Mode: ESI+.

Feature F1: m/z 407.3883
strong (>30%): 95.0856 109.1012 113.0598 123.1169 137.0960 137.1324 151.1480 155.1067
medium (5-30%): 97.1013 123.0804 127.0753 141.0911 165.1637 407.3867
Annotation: The ion is C27H51O2+. RT 2906 s.
Peaks:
- 95.0856 = C7H11+
- 97.1013 = C7H13+
- 109.1012 = C8H13+
- 113.0598 = C6H9O2+
- 123.0804 = C8H11O+
- 123.1169 = C9H15+
- 127.0753 = C7H11O2+
- 137.0960 = C9H13O+
- 137.1324 = C10H17+
- 141.0911 = C8H13O2+
- 151.1480 = C11H19+
- 155.1067 = C9H15O2+
- 165.1637 = C12H21+
- 407.3867 = C27H51O2+ (precursor)

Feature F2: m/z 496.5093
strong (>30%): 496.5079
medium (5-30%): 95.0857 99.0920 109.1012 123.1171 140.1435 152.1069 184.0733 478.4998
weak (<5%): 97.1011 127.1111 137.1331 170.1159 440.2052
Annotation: Ion C32H66NO2+; neutral C32H65NO2, RDBE 1; structure open. RT 2927 s.
Peaks:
- 95.0857 = C7H11+
- 97.1011 = C7H13+
- 109.1012 = C8H13+
- 123.1171 = C9H15+
- 127.1111 = C8H15O+
- 137.1331 = C10H17+
- 140.1435 = C9H18N+
- 478.4998 = C32H64NO+ loss of H2O
- 496.5079 = C32H66NO2+ (precursor)

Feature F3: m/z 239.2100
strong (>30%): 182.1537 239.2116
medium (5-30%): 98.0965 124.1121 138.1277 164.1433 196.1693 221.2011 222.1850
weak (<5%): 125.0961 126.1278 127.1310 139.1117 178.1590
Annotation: The ion is C14H27N2O+. RT 2902 s.
Peaks:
- 98.0965 = C6H12N+ loss of C8H15NO
- 124.1121 = C8H14N+ loss of C6H13NO
- 125.0961 = C8H13O+ loss of C6H14N2
- 126.1278 = C8H16N+ loss of C6H11NO
- 138.1277 = C9H16N+ loss of C5H11NO
- 139.1117 = C9H15O+ loss of C5H12N2
- 164.1433 = C11H18N+ loss of C3H9NO
- 178.1590 = C12H20N+ loss of C2H7NO
- 182.1537 = C11H20NO+ loss of C3H7N
- 196.1693 = C12H22NO+ loss of C2H5N
- 221.2011 = C14H25N2+ loss of H2O
- 222.1850 = C14H24NO+ loss of NH3
- 239.2116 = C14H27N2O+ (precursor)

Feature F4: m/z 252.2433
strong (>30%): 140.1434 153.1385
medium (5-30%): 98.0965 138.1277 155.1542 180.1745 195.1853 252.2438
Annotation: Likely formula C15H29N3 ([M+H]+, ion C15H30N3+). RT 2877 s.
Peaks:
- 98.0965 = C6H12N+ loss of C9H18N2
- 138.1277 = C9H16N+ loss of C6H14N2
- 140.1434 = C9H18N+ loss of C6H12N2
- 153.1385 = C9H17N2+ loss of C6H13N
- 155.1542 = C9H19N2+ loss of C6H11N
- 180.1745 = C12H22N+ loss of C3H8N2
- 195.1853 = C12H23N2+ loss of C3H7N
- 252.2438 = C15H30N3+ (precursor)

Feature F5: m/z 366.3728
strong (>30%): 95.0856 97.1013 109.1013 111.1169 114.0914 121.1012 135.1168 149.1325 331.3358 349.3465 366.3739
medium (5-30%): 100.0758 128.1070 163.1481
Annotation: Likely formula C24H47NO ([M+H]+, ion C24H48NO+). Likely class: Fatty Acyls. RT 2890 s.
Peaks:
- 95.0856 = C7H11+
- 97.1013 = C7H13+
- 100.0758 = C5H10NO+
- 109.1013 = C8H13+
- 111.1169 = C8H15+
- 114.0914 = C6H12NO+
- 121.1012 = C9H13+
- 128.1070 = C7H14NO+
- 135.1168 = C10H15+
- 149.1325 = C11H17+
- 163.1481 = C12H19+
- 331.3358 = C24H43+ loss of H2O + NH3
- 349.3465 = C24H45O+ loss of NH3
- 366.3739 = C24H48NO+ (precursor)

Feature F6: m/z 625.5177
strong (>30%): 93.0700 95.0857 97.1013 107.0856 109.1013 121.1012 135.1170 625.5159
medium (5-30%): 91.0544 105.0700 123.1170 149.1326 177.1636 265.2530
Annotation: Likely formula C41H70O5 ([M+H-H2O]+, ion C41H69O4+). Likely class: Glycerolipids. RT 2897 s.
Peaks:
- 91.0544 = C7H7+
- 93.0700 = C7H9+
- 95.0857 = C7H11+
- 97.1013 = C7H13+
- 105.0700 = C8H9+
- 107.0856 = C8H11+
- 109.1013 = C8H13+
- 121.1012 = C9H13+
- 123.1170 = C9H15+
- 135.1170 = C10H15+
- 149.1326 = C11H17+
- 177.1636 = C13H21+
- 265.2530 = C18H33O+
- 625.5159 = C41H69O4+ (precursor)

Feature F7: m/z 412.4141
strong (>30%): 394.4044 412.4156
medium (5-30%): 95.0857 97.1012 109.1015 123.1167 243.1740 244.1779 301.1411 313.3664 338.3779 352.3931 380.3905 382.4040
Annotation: Likely formula C26H53NO2 ([M+H]+, ion C26H54NO2+). RT 2906 s.
Peaks:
- 95.0857 = C7H11+
- 97.1012 = C7H13+
- 109.1015 = C8H13+
- 123.1167 = C9H15+
- 338.3779 = C23H48N+ loss of C3H6O2
- 352.3931 = C24H50N+ loss of C2H4O2
- 380.3905 = C25H50NO+ loss of CH4O
- 382.4040 = C25H52NO+ loss of CH2O
- 394.4044 = C26H52NO+ loss of H2O
- 412.4156 = C26H54NO2+ (precursor)

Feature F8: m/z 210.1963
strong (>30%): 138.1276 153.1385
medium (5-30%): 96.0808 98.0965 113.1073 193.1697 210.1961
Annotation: Likely formula C12H23N3 ([M+H]+, ion C12H24N3+). RT 2876 s.
Peaks:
- 96.0808 = C6H10N+ loss of C6H14N2
- 98.0965 = C6H12N+ loss of C6H12N2
- 113.1073 = C6H13N2+ loss of C6H11N
- 138.1276 = C9H16N+ loss of C3H8N2
- 153.1385 = C9H17N2+ loss of C3H7N
- 193.1697 = C12H21N2+ loss of NH3
- 210.1961 = C12H24N3+ (precursor)

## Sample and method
Species: Homo sapiens
Instrument: LTQ Orbitrap Velos
Preparation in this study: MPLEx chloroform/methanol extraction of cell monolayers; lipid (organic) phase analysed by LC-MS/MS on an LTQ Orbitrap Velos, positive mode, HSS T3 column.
Time: 24 h
Treatment: mock infection
Material: primary human airway epithelial cells
Method: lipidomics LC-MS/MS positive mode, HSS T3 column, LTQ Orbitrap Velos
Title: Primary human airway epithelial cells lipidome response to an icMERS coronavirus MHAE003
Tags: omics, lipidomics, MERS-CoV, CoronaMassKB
